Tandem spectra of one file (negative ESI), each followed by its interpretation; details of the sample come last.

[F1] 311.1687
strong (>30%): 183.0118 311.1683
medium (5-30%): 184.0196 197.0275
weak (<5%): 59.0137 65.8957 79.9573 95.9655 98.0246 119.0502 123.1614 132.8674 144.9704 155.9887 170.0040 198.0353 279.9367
C17H27O3S-; most likely C17H28O3S as [M-H]-. No structure assigned. It comes off at 326 s. CE 35.
Assigned peaks: 59.0137 = C2H3O2-; 183.0118 = C8H7O3S- (C9H20 lost); 184.0196 = C8H8O3S-•; 197.0275 = C9H9O3S- (C8H18 lost); 311.1683 = C17H27O3S- precursor
Chance of each structure for C17H28O3S [M-H]-: 4-undecan-3-ylbenzenesulfonic acid, CCCCCCCCC(CC)c1ccc(S(=O)(=O)O)cc1: 13%; 4-undecan-6-ylbenzenesulfonic acid, CCCCCC(CCCCC)c1ccc(S(=O)(=O)O)cc1: 11%; C11-LAS, CCCCCCC(CCCC)c1ccc(S(=O)(=O)O)cc1: 7%; 4-undecan-2-ylbenzenesulfonic acid, CCCCCCCCCC(C)c1ccc(S(=O)(=O)O)cc1: 7%; other: 62%

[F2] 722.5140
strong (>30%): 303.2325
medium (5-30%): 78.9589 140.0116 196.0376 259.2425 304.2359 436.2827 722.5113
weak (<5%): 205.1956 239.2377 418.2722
C41H73NO7P-; most likely C41H74NO7P as [M-H]-. No structure assigned. It comes off at 324 s. CE 35.
Assigned peaks: 78.9589 = O3P-; 140.0116 = C2H7NO4P-; 196.0376 = C5H11NO5P-; 239.2377 = C16H31O-; 259.2425 = C19H31-; 303.2325 = C20H31O2-; 418.2722 = C21H41NO5P-; 436.2827 = C21H43NO6P-; 722.5113 = C41H73NO7P- precursor

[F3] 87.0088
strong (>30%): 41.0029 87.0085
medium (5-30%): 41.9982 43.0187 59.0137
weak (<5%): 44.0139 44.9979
The ion is C3H3O3-. It comes off at 325 s. CE 35.
Assigned peaks: 41.0029 = C2HO- (CH2O2 lost); 43.0187 = C2H3O- (CO2 lost); 59.0137 = C2H3O2- (CO lost); 87.0085 = C3H3O3- precursor

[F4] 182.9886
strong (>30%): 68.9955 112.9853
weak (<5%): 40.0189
The ion is C3HF6O2-. It comes off at 326 s. CE 35.
Assigned peaks: 68.9955 = CF3- (C2HF3O2 lost); 112.9853 = C2F3O2- (CHF3 lost)

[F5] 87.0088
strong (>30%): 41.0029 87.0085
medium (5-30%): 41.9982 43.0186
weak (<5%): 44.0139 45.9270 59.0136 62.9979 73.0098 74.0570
The ion is C3H3O3-. It comes off at 330 s. CE 35.
Assigned peaks: 41.0029 = C2HO- (CH2O2 lost); 43.0186 = C2H3O- (CO2 lost); 59.0136 = C2H3O2- (CO lost); 87.0085 = C3H3O3- precursor

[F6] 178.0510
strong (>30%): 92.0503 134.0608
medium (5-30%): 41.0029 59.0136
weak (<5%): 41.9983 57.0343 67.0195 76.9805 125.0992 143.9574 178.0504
Neutral formula C9H9NO3 ([M-H]-); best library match 4-Acetamidobenzoic acid, SMILES CC(=O)Nc1ccc(C(=O)O)cc1. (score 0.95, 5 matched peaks). It comes off at 332 s. CE 35.
Assigned peaks: 41.0029 = C2HO- (C7H7NO2 lost); 41.9983 = CNO- cyanate; 57.0343 = C3H5O- (C6H3NO2 lost); 59.0136 = C2H3O2- (C7H5NO lost); 92.0503 = C6H6N- (C3H2O3 lost); 134.0608 = C8H8NO- (CO2 lost); 178.0504 = C9H8NO3- precursor

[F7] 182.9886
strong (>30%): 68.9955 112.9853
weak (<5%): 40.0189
The ion is C3HF6O2-. It comes off at 330 s. CE 35.
Assigned peaks: 68.9955 = CF3- (C2HF3O2 lost); 112.9853 = C2F3O2- (CHF3 lost)

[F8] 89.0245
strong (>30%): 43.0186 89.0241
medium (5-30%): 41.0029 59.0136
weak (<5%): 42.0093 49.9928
The ion is C3H5O3-. It comes off at 329 s. CE 35.
Assigned peaks: 41.0029 = C2HO- (CH4O2 lost); 43.0186 = C2H3O- (CH2O2 lost); 59.0136 = C2H3O2- (CH2O lost); 89.0241 = C3H5O3- precursor

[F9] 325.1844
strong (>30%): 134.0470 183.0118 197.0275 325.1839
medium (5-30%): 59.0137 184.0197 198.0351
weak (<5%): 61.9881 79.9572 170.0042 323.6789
C18H29O3S-; most likely C18H30O3S as [M-H]-. No structure assigned. It comes off at 330 s. CE 35.
Assigned peaks: 59.0137 = C2H3O2-; 183.0118 = C8H7O3S- (C10H22 lost); 184.0197 = C8H8O3S-•; 197.0275 = C9H9O3S- (C9H20 lost); 198.0351 = C9H10O3S-•; 325.1839 = C18H29O3S- precursor
Chance of each structure for C18H30O3S [M-H]-: 3-dodecan-3-ylbenzenesulfonic acid, CCCCCCCCCC(CC)c1cccc(S(=O)(=O)O)c1: 16%; 4-dodecan-3-ylbenzenesulfonic acid, CCCCCCCCCC(CC)c1ccc(S(=O)(=O)O)cc1: 12%; CCCCCCCCCCC(C)c1cccc(S(=O)(=O)O)c1 (in silico): 7%; 4-dodecan-2-ylbenzenesulfonic acid, CCCCCCCCCCC(C)c1ccc(S(=O)(=O)O)cc1: 4%; other: 61%

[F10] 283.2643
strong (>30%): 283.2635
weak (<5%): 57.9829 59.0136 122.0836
The ion is C18H35O2-. It comes off at 333 s. CE 35.
Assigned peaks: 59.0136 = C2H3O2-; 283.2635 = C18H35O2- precursor

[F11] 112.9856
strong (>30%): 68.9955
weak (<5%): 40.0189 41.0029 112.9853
The ion is C2F3O2-. Likely class: Carboxylic acids and derivatives. Possibly formed in the source. It comes off at 331 s. CE 35.
Assigned peaks: 68.9955 = CF3- (CO2 lost); 112.9853 = C2F3O2- precursor

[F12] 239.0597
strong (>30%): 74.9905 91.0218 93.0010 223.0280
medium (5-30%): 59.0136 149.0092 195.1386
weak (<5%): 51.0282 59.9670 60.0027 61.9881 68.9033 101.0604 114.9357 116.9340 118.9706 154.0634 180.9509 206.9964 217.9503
Best formula C8H16O6S as [M-H]-; not identified further. It comes off at 328 s. CE 35.
Assigned peaks: 59.0136 = C2H3O2- (C6H12O4S lost); 74.9905 = C2H3OS- (C6H12O5 lost); 91.0218 = C3H7OS- (C5H8O5 lost); 93.0010 = C2H5O2S- (C6H10O4 lost); 149.0092 = C4H5O6- (C4H10S lost); 223.0280 = C7H11O6S- (CH4 lost)

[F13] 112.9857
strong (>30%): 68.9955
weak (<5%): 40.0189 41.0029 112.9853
The ion is C2F3O2-. Possibly formed in the source. It comes off at 327 s. CE 35.
Assigned peaks: 68.9955 = CF3- (CO2 lost); 112.9853 = C2F3O2- precursor

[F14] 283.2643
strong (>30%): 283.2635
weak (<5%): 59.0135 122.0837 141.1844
The ion is C18H35O2-. It comes off at 327 s. CE 35.
Assigned peaks: 59.0135 = C2H3O2-; 283.2635 = C18H35O2- precursor

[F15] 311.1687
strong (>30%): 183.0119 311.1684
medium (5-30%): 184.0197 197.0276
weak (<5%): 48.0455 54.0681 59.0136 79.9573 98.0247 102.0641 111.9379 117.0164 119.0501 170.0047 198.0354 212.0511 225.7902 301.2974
C17H27O3S-; most likely C17H28O3S as [M-H]-. No structure assigned. It comes off at 332 s. CE 35.
Assigned peaks: 59.0136 = C2H3O2-; 183.0119 = C8H7O3S- (C9H20 lost); 184.0197 = C8H8O3S-•; 197.0276 = C9H9O3S- (C8H18 lost); 311.1684 = C17H27O3S- precursor
Chance of each structure for C17H28O3S [M-H]-: 4-undecan-3-ylbenzenesulfonic acid, CCCCCCCCC(CC)c1ccc(S(=O)(=O)O)cc1: 13%; 4-undecan-6-ylbenzenesulfonic acid, CCCCCC(CCCCC)c1ccc(S(=O)(=O)O)cc1: 11%; C11-LAS, CCCCCCC(CCCC)c1ccc(S(=O)(=O)O)cc1: 7%; 4-undecan-2-ylbenzenesulfonic acid, CCCCCCCCCC(C)c1ccc(S(=O)(=O)O)cc1: 7%; other: 62%

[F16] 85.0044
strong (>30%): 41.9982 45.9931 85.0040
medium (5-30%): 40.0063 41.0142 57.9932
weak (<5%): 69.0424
The ion is C2HN2O2-. It comes off at 330 s. CE 35.
Assigned peaks: 41.9982 = CNO- (HNCO lost); 57.9932 = CNO2- (HCN lost); 85.0040 = C2HN2O2- precursor

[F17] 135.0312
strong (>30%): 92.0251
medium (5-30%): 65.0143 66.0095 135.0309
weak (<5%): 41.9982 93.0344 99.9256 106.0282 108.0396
The ion is C5H3N4O-. It comes off at 329 s. CE 35.
Assigned peaks: 65.0143 = C3HN2- (C2H2N2O lost); 92.0251 = C4H2N3- (HNCO lost); 135.0309 = C5H3N4O- precursor

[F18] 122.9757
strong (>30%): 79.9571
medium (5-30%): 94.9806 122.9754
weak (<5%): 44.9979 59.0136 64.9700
C2H3O4S-; most likely C2H4O4S as [M-H]-. No structure assigned. It comes off at 333 s. CE 35.
Assigned peaks: 94.9806 = CH3O3S- (CO lost); 122.9754 = C2H3O4S- precursor
Chance of each structure for C2H4O4S [M-H]-: Sulfoacetaldehyde, O=CCS(=O)(=O)O: 48%; oxirane-2-sulfonic acid, O=S(=O)(O)C1CO1: 4%; other: 48%

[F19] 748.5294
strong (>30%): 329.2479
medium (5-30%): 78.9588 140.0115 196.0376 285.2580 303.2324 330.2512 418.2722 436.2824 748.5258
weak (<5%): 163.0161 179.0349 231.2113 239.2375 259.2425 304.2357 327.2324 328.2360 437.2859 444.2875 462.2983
C43H75NO7P-; most likely C43H76NO7P as [M-H]-. No structure assigned. It comes off at 332 s. CE 35.
Assigned peaks: 78.9588 = O3P-; 140.0115 = C2H7NO4P-; 196.0376 = C5H11NO5P-; 239.2375 = C16H31O-; 285.2580 = C21H33-; 303.2324 = C20H31O2-; 329.2479 = C22H33O2-; 418.2722 = C21H41NO5P-; 436.2824 = C21H43NO6P-; 748.5258 = C43H75NO7P- precursor

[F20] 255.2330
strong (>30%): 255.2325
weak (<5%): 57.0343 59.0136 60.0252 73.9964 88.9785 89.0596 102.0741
The ion is C16H31O2-. Possibly formed in the source. It comes off at 324 s. CE 35.
Assigned peaks: 57.0343 = C3H5O- (C13H26O lost); 59.0136 = C2H3O2- (C14H28 lost); 255.2325 = C16H31O2- precursor

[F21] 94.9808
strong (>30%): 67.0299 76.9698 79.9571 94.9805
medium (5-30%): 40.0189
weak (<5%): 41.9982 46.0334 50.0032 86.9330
The ion is CH3O3S-. Possibly formed in the source. It comes off at 329 s. CE 35.
Assigned peaks: 76.9698 = CHO2S- (H2O lost); 94.9805 = CH3O3S- precursor

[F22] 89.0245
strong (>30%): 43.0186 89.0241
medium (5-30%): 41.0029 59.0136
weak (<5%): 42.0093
The ion is C3H5O3-. It comes off at 324 s. CE 35.
Assigned peaks: 41.0029 = C2HO- (CH4O2 lost); 43.0186 = C2H3O- (CH2O2 lost); 59.0136 = C2H3O2- (CH2O lost); 89.0241 = C3H5O3- precursor

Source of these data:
Organism: Homo sapiens
Mass spectrometer: Thermo Orbitrap Fusion Lumos Tribrid
Preparation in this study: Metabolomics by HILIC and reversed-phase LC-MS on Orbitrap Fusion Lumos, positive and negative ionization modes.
Material: CAR-T cells
Health: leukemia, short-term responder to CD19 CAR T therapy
Treatment: untreated control
Method: HILIC negative mode
Sample: outcome: Short term responders
Dataset: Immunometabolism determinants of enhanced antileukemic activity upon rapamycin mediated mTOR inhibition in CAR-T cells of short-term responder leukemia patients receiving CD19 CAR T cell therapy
